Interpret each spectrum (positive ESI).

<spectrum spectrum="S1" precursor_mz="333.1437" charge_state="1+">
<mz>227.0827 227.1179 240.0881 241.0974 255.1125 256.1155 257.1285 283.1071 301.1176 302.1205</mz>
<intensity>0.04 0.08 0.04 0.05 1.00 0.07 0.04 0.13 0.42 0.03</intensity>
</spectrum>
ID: Likely formula C17H20N2O5 ([M+H]+, ion C17H21N2O5+). Confidence 0.99. Retention time: 2.5 min.
Assigned peaks: 227.1179 C14H15N2O+; 241.0974 C14H13N2O2+; 255.1125 C15H15N2O2+; 283.1071 C16H15N2O3+; 301.1176 C16H17N2O4+

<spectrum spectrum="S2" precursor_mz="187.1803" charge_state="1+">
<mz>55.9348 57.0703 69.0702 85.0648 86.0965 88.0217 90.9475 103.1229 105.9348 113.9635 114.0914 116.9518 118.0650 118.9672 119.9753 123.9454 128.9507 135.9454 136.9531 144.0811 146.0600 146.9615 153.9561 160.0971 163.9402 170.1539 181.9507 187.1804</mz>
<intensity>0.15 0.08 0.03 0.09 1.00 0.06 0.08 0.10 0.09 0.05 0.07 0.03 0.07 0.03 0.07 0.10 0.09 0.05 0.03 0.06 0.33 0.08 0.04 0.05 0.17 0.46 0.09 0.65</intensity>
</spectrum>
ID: Likely formula C10H22N2O ([M+H]+, ion C10H23N2O+). Confidence 0.97. Retention time: 1.0 min.
Assigned peaks: 57.0703 C4H9+; 85.0648 C5H9O+; 86.0965 C5H12N+; 103.1229 C5H15N2+; 114.0914 C6H12NO+; 170.1539 C10H20NO+; 187.1804 C10H23N2O+ precursor

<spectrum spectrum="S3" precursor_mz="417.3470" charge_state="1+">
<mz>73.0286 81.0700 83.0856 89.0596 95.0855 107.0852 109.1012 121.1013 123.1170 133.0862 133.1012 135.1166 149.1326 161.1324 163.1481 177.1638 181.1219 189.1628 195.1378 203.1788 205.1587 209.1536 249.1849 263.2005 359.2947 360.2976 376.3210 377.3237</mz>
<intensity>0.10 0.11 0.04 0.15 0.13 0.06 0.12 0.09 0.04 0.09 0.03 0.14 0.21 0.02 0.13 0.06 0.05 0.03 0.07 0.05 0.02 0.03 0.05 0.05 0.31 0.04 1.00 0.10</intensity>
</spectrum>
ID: The ion is C26H45N2O2+. This ion alone may not settle the call. Confidence 0.91. Retention time: 3.5 min.
Assigned peaks: 73.0286 C3H5O2+; 81.0700 C6H9+; 83.0856 C6H11+; 95.0855 C7H11+; 107.0852 C8H11+; 109.1012 C8H13+; 121.1013 C9H13+; 123.1170 C9H15+; 135.1166 C10H15+; 149.1326 C11H17+; 163.1481 C12H19+; 177.1638 C13H21+; 181.1219 C11H17O2+; 195.1378 C12H19O2+; 203.1788 C15H23+; 249.1849 C16H25O2+; 263.2005 C17H27O2+; 359.2947 C24H39O2+; 376.3210 C24H42NO2+

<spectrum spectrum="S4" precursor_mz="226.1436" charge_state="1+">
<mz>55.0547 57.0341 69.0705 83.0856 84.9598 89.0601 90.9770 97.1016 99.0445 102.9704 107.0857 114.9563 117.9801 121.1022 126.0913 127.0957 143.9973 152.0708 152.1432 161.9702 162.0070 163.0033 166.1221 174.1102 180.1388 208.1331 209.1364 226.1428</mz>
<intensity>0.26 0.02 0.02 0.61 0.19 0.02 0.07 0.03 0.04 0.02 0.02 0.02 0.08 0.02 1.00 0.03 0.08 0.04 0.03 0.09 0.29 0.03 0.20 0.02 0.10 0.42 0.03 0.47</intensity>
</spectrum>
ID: Likely formula C12H19NO3 ([M+H]+, ion C12H20NO3+). Confidence 0.80. Retention time: 2.8 min.
Assigned peaks: 55.0547 C4H7+; 83.0856 C6H11+; 99.0445 C5H7O2+; 126.0913 C7H12NO+; 166.1221 C10H16NO+; 180.1388 C11H18NO+; 208.1331 C12H18NO2+; 226.1428 C12H20NO3+ precursor

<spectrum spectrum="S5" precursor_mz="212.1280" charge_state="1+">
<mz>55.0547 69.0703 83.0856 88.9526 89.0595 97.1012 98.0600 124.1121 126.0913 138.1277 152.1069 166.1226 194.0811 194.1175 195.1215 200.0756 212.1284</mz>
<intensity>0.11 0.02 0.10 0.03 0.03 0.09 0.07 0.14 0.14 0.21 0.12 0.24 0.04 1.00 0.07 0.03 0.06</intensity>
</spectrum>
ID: Likely formula C11H17NO3 ([M+H]+, ion C11H18NO3+). Confidence 0.85. Retention time: 2.2 min.
Assigned peaks: 55.0547 C4H7+; 83.0856 C6H11+; 97.1012 C7H13+; 98.0600 C5H8NO+; 124.1121 C8H14N+; 126.0913 C7H12NO+; 138.1277 C9H16N+; 152.1069 C9H14NO+; 166.1226 C10H16NO+; 194.1175 C11H16NO2+; 212.1284 C11H18NO3+ precursor

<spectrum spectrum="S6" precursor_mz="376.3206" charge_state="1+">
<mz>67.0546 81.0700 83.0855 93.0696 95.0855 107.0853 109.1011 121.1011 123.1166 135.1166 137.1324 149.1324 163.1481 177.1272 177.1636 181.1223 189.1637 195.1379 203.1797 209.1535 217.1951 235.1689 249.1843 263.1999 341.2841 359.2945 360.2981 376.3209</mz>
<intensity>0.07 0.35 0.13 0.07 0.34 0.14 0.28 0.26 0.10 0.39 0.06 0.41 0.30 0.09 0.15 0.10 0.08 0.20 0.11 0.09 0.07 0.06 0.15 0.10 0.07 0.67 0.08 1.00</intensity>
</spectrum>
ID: The ion is C24H42NO2+. Likely class: Steroids and steroid derivatives. Confidence 1.00. Retention time: 3.5 min.
Assigned peaks: 67.0546 C5H7+; 81.0700 C6H9+; 83.0855 C6H11+; 93.0696 C7H9+; 95.0855 C7H11+; 107.0853 C8H11+; 109.1011 C8H13+; 121.1011 C9H13+; 123.1166 C9H15+; 135.1166 C10H15+; 137.1324 C10H17+; 149.1324 C11H17+; 163.1481 C12H19+; 177.1272 C12H17O+; 177.1636 C13H21+; 181.1223 C11H17O2+; 189.1637 C14H21+; 195.1379 C12H19O2+; 203.1797 C15H23+; 209.1535 C13H21O2+; 217.1951 C16H25+; 235.1689 C15H23O2+; 249.1843 C16H25O2+; 263.1999 C17H27O2+; 341.2841 C24H37O+; 359.2945 C24H39O2+; 376.3209 C24H42NO2+ precursor

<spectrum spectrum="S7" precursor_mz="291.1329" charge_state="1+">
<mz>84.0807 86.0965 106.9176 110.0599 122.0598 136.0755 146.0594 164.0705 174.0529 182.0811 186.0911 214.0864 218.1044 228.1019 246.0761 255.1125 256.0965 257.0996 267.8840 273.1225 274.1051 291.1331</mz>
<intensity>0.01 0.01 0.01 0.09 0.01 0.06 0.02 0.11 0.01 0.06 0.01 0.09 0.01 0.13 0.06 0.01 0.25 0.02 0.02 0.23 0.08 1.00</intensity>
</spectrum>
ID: Likely formula C15H18N2O4 ([M+H]+, ion C15H19N2O4+). Confidence 0.81. Retention time: 1.4 min.
Assigned peaks: 84.0807 C5H10N+; 86.0965 C5H12N+; 110.0599 C6H8NO+; 122.0598 C7H8NO+; 136.0755 C8H10NO+; 146.0594 C9H8NO+; 164.0705 C9H10NO2+; 182.0811 C9H12NO3+; 186.0911 C12H12NO+; 214.0864 C13H12NO2+; 228.1019 C14H14NO2+; 246.0761 C13H12NO4+; 255.1125 C15H15N2O2+; 256.0965 C15H14NO3+; 273.1225 C15H17N2O3+; 291.1331 C15H19N2O4+ precursor

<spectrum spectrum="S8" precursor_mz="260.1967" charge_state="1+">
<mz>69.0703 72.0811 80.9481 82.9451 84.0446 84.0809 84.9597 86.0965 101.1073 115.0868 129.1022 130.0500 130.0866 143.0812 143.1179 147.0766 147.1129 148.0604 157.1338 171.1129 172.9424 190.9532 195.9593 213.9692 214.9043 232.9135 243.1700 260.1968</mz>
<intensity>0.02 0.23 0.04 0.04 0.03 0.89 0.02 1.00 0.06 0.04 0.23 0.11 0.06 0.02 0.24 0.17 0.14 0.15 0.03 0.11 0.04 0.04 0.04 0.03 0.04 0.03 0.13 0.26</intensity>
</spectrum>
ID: Likely formula C12H25N3O3 ([M+H]+, ion C12H26N3O3+). Confidence 0.96. Retention time: 0.4 min.
Structure candidates for C12H25N3O3 [M+H]+, most likely first: 17% isoleucyl-lysine, CCC(C)C(N)C(=O)NC(CCCCN)C(=O)O; 10% leucyllysine, CC(C)CC(N)C(=O)NC(CCCCN)C(=O)O; 4% H-Lys-Leu-OH, CC(C)CC(NC(=O)C(N)CCCCN)C(=O)O; 4% Lysyl-Isoleucine, CCC(C)C(NC(=O)C(N)CCCCN)C(=O)O; 65% none of these
Assigned peaks: 72.0811 C4H10N+; 84.0809 C5H10N+; 86.0965 C5H12N+; 101.1073 C5H13N2+; 129.1022 C6H13N2O+; 130.0500 C5H8NO3+; 130.0866 C6H12NO2+; 143.1179 C7H15N2O+; 147.0766 C5H11N2O3+; 147.1129 C6H15N2O2+; 171.1129 C8H15N2O2+; 243.1700 C12H23N2O3+; 260.1968 C12H26N3O3+ precursor

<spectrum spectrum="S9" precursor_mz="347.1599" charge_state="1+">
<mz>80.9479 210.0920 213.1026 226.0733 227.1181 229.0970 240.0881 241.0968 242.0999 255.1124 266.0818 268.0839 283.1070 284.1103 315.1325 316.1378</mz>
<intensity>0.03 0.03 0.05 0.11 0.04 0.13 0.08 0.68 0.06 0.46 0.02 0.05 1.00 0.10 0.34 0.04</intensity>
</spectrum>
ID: Likely formula C18H22N2O5 ([M+H]+, ion C18H23N2O5+). Confidence 0.98. Retention time: 2.9 min.
Assigned peaks: 213.1026 C13H13N2O+; 226.0733 C13H10N2O2+•; 227.1181 C14H15N2O+; 229.0970 C13H13N2O2+; 241.0968 C14H13N2O2+; 255.1124 C15H15N2O2+; 283.1070 C16H15N2O3+; 315.1325 C17H19N2O4+

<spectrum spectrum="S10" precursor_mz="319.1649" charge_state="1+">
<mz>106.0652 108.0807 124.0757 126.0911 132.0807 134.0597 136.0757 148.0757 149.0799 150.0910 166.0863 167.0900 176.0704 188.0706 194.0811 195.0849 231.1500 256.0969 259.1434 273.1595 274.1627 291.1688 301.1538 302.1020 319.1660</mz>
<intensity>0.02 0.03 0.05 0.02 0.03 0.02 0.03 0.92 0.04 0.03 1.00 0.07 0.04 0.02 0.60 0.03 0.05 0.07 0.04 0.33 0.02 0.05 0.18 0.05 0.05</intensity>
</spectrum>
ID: Likely formula C17H22N2O4 ([M+H]+, ion C17H23N2O4+). Confidence 0.96. Retention time: 2.5 min.
Assigned peaks: 124.0757 C7H10NO+; 148.0757 C9H10NO+; 166.0863 C9H12NO2+; 194.0811 C10H12NO3+; 231.1500 C14H19N2O+; 256.0969 C15H14NO3+; 259.1434 C15H19N2O2+; 273.1595 C16H21N2O2+; 301.1538 C17H21N2O3+; 319.1660 C17H23N2O4+ precursor

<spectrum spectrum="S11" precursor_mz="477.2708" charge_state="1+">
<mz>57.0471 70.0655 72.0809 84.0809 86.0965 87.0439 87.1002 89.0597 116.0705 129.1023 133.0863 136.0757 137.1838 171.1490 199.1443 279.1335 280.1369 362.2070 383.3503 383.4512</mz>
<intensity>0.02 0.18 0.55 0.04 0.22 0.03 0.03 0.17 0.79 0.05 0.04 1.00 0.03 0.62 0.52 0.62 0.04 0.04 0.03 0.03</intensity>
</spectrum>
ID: Likely formula C24H36N4O6 ([M+H]+, ion C24H37N4O6+). Confidence 0.98. Retention time: 1.8 min.
Structure candidates for C24H36N4O6 [M+H]+, most likely first: 19% CC(C)C(N)C(=O)NC(C(=O)NC(Cc1ccc(O)cc1)C(=O)N1CCCC1C(=O)O)C(C)C (in silico); 81% none of these
Assigned peaks: 70.0655 C4H8N+; 72.0809 C4H10N+; 86.0965 C5H12N+; 116.0705 C5H10NO2+; 129.1023 C6H13N2O+; 136.0757 C8H10NO+; 171.1490 C9H19N2O+; 199.1443 C10H19N2O2+; 279.1335 C14H19N2O4+; 362.2070 C19H28N3O4+

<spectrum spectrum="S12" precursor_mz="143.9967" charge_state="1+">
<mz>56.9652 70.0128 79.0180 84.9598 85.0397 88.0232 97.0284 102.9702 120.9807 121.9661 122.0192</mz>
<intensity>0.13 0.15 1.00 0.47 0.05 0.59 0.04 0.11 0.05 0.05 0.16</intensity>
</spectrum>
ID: No annotation. Retention time: 2.6 min.

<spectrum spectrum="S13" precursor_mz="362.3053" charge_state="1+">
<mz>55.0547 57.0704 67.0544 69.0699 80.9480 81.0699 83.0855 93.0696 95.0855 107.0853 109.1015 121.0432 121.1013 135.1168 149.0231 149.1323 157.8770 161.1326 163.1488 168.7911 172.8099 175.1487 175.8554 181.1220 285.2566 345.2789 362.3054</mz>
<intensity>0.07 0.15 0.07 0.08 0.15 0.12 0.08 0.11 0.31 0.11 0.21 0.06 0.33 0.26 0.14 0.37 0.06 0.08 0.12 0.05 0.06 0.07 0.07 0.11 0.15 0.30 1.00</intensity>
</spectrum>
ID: The ion is C23H40NO2+. Confidence 1.00. Retention time: 3.3 min.
Assigned peaks: 55.0547 C4H7+; 57.0704 C4H9+; 67.0544 C5H7+; 69.0699 C5H9+; 81.0699 C6H9+; 83.0855 C6H11+; 93.0696 C7H9+; 95.0855 C7H11+; 107.0853 C8H11+; 109.1015 C8H13+; 121.1013 C9H13+; 135.1168 C10H15+; 149.1323 C11H17+; 161.1326 C12H17+; 163.1488 C12H19+; 175.1487 C13H19+; 181.1220 C11H17O2+; 285.2566 C21H33+; 345.2789 C23H37O2+; 362.3054 C23H40NO2+ precursor

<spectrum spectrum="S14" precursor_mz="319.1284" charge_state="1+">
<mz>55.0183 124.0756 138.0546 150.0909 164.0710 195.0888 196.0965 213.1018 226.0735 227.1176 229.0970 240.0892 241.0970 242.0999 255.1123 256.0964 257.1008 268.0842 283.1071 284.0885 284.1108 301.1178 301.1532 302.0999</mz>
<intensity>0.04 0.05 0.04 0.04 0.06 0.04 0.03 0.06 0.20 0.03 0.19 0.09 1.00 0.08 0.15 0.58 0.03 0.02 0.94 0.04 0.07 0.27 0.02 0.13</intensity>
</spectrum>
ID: Likely formula C16H18N2O5 ([M+H]+, ion C16H19N2O5+). Confidence 0.99. Retention time: 2.2 min.
Structure candidates for C16H18N2O5 [M+H]+, most likely first: 19% C=CC1=C(C)C(=O)NC1(O)C=C1NC(=O)C(CCC(=O)O)=C1C; 8% C=CC1=C(C)C(=O)NC1=CC1(O)NC(=O)C(CCC(=O)O)=C1C; 6% C=CC1=C(C)C(O)(C=C2NC(=O)C(CCC(=O)O)=C2C)NC1=O; 67% none of these
Assigned peaks: 55.0183 C3H3O+; 124.0756 C7H10NO+; 138.0546 C7H8NO2+; 150.0909 C9H12NO+; 164.0710 C9H10NO2+; 213.1018 C13H13N2O+; 226.0735 C13H10N2O2+•; 229.0970 C13H13N2O2+; 241.0970 C14H13N2O2+; 255.1123 C15H15N2O2+; 256.0964 C15H14NO3+; 283.1071 C16H15N2O3+; 301.1178 C16H17N2O4+

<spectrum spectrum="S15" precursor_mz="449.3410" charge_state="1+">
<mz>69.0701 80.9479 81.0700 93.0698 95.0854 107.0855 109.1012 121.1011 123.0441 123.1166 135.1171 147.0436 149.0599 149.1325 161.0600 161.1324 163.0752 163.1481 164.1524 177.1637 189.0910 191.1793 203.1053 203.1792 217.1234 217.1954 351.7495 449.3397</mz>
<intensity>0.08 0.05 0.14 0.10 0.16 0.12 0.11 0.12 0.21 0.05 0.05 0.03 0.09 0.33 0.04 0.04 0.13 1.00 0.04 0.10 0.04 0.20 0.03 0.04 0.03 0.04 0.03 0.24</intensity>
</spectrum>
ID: Ion formula probably C31H45O2+. Likely class: Prenol lipids. Confidence 0.89. Retention time: 4.2 min.
Assigned peaks: 69.0701 C5H9+; 81.0700 C6H9+; 93.0698 C7H9+; 95.0854 C7H11+; 107.0855 C8H11+; 109.1012 C8H13+; 121.1011 C9H13+; 123.0441 C7H7O2+; 123.1166 C9H15+; 135.1171 C10H15+; 149.0599 C9H9O2+; 149.1325 C11H17+; 163.0752 C10H11O2+; 163.1481 C12H19+; 177.1637 C13H21+; 189.0910 C12H13O2+; 191.1793 C14H23+; 449.3397 C31H45O2+ precursor

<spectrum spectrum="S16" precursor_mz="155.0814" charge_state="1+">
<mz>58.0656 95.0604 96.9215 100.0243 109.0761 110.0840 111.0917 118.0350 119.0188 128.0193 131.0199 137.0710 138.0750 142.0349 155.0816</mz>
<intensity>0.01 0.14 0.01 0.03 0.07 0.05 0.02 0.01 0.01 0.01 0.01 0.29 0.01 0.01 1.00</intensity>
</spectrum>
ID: Likely formula C7H10N2O2 ([M+H]+, ion C7H11N2O2+). Confidence 0.96. Retention time: 0.3 min.
Structure candidates for C7H10N2O2 [M+H]+, most likely first: 10% 3-(1-methylimidazol-4-yl)propanoic acid, Cn1cnc(CCC(=O)O)c1; 90% none of these
Assigned peaks: 95.0604 C5H7N2+; 109.0761 C6H9N2+; 111.0917 C6H11N2+; 137.0710 C7H9N2O+; 155.0816 C7H11N2O2+ precursor

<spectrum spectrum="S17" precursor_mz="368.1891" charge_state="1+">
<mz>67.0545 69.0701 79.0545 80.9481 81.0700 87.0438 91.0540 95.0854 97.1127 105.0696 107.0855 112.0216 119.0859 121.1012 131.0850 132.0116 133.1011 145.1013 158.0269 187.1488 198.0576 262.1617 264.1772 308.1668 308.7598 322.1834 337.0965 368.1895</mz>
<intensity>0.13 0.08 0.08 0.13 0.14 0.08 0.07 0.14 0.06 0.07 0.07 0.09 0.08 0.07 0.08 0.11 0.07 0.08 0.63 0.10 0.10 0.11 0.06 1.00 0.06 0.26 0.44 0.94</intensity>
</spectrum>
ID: The ion is C19H30NO4S+. Confidence 0.95. Retention time: 3.4 min.
Assigned peaks: 67.0545 C5H7+; 69.0701 C5H9+; 79.0545 C6H7+; 81.0700 C6H9+; 87.0438 C4H7O2+; 91.0540 C7H7+; 95.0854 C7H11+; 105.0696 C8H9+; 107.0855 C8H11+; 112.0216 C5H6NS+; 119.0859 C9H11+; 121.1012 C9H13+; 131.0850 C10H11+; 132.0116 C4H6NO2S+; 133.1011 C10H13+; 145.1013 C11H13+; 158.0269 C6H8NO2S+; 187.1488 C14H19+; 198.0576 C9H12NO2S+; 262.1617 C16H24NS+; 264.1772 C16H26NS+; 308.1668 C17H26NO2S+; 322.1834 C18H28NO2S+; 368.1895 C19H30NO4S+ precursor

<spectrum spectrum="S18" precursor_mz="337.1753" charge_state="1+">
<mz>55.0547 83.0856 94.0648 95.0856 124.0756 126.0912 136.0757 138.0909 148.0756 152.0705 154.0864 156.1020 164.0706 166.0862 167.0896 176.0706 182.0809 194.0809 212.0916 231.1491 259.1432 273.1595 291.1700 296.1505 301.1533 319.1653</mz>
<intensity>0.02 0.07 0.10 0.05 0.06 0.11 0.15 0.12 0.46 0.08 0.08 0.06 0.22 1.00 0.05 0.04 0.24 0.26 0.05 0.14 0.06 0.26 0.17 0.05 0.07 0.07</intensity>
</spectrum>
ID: Likely formula C17H24N2O5 ([M+H]+, ion C17H25N2O5+). Confidence 0.84. Retention time: 2.3 min.
Assigned peaks: 83.0856 C6H11+; 94.0648 C6H8N+; 95.0856 C7H11+; 124.0756 C7H10NO+; 126.0912 C7H12NO+; 136.0757 C8H10NO+; 138.0909 C8H12NO+; 148.0756 C9H10NO+; 152.0705 C8H10NO2+; 154.0864 C8H12NO2+; 156.1020 C8H14NO2+; 164.0706 C9H10NO2+; 166.0862 C9H12NO2+; 176.0706 C10H10NO2+; 182.0809 C9H12NO3+; 194.0809 C10H12NO3+; 212.0916 C10H14NO4+; 231.1491 C14H19N2O+; 259.1432 C15H19N2O2+; 273.1595 C16H21N2O2+; 291.1700 C16H23N2O3+; 296.1505 C15H22NO5+; 319.1653 C17H23N2O4+

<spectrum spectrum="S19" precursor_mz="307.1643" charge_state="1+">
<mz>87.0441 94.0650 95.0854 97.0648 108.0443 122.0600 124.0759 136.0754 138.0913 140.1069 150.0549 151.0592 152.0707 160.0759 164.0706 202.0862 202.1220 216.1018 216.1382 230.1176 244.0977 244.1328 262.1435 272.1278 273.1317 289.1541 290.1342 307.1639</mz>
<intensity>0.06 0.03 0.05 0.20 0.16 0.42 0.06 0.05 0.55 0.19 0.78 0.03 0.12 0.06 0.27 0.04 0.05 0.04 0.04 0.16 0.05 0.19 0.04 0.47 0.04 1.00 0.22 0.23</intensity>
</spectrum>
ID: The ion is C16H23N2O4+. Confidence 0.98. Retention time: 2.5 min.
Assigned peaks: 87.0441 C4H7O2+; 95.0854 C7H11+; 97.0648 C6H9O+; 108.0443 C6H6NO+; 122.0600 C7H8NO+; 124.0759 C7H10NO+; 136.0754 C8H10NO+; 138.0913 C8H12NO+; 140.1069 C8H14NO+; 150.0549 C8H8NO2+; 152.0707 C8H10NO2+; 160.0759 C10H10NO+; 164.0706 C9H10NO2+; 202.1220 C13H16NO+; 216.1382 C14H18NO+; 230.1176 C14H16NO2+; 244.0977 C14H14NO3+; 244.1328 C15H18NO2+; 262.1435 C15H20NO3+; 272.1278 C16H18NO3+; 289.1541 C16H21N2O3+; 307.1639 C16H23N2O4+ precursor

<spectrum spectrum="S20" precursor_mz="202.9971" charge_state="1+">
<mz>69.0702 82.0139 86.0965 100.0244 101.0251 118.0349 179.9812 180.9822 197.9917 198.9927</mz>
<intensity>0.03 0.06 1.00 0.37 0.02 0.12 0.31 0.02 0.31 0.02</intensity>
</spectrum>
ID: No confident match or formula. Retention time: 0.4 min.

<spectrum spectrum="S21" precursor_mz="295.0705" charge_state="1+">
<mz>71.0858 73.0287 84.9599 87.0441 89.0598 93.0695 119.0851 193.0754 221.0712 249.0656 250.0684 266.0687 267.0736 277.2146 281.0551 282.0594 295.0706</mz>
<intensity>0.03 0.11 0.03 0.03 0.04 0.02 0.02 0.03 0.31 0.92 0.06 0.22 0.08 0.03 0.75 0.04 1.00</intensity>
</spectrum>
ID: The ion is C16H11N2O4+. Confidence 0.99. Retention time: 3.1 min.
Assigned peaks: 221.0712 C14H9N2O+; 249.0656 C15H9N2O2+; 266.0687 C15H10N2O3+•; 281.0551 C15H9N2O4+; 295.0706 C16H11N2O4+ precursor

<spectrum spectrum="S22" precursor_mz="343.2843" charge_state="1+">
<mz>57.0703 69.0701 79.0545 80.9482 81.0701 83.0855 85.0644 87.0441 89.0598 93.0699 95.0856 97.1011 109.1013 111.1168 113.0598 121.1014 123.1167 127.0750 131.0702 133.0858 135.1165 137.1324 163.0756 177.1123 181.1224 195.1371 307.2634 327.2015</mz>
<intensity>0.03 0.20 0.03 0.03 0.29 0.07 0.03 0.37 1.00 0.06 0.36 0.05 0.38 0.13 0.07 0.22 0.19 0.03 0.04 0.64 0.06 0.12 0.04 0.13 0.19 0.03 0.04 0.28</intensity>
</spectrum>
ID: Likely formula C20H38O4 ([M+H]+, ion C20H39O4+). Confidence 0.86. Retention time: 3.1 min.
Structure candidates for C20H38O4 [M+H]+, most likely first: 5% 9-acetyloxyoctadecanoic acid, CCCCCCCCCC(CCCCCCCC(=O)O)OC(C)=O; 5% 10-acetyloxyoctadecanoic acid, CCCCCCCCC(CCCCCCCCC(=O)O)OC(C)=O; 4% 8-acetyloxyoctadecanoic acid, CCCCCCCCCCC(CCCCCCC(=O)O)OC(C)=O; 86% none of these
Assigned peaks: 69.0701 C5H9+; 81.0701 C6H9+; 83.0855 C6H11+; 87.0441 C4H7O2+; 93.0699 C7H9+; 95.0856 C7H11+; 97.1011 C7H13+; 109.1013 C8H13+; 111.1168 C8H15+; 113.0598 C6H9O2+; 121.1014 C9H13+; 123.1167 C9H15+; 131.0702 C6H11O3+; 135.1165 C10H15+; 137.1324 C10H17+; 181.1224 C11H17O2+; 307.2634 C20H35O2+

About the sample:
Source given for the study: environmental samples
Mass spectrometer: Q Exactive
Preparation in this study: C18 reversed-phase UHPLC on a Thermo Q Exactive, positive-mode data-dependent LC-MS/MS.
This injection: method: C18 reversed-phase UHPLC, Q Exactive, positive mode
Dataset: EMP 500 Metabolomics
MassIVE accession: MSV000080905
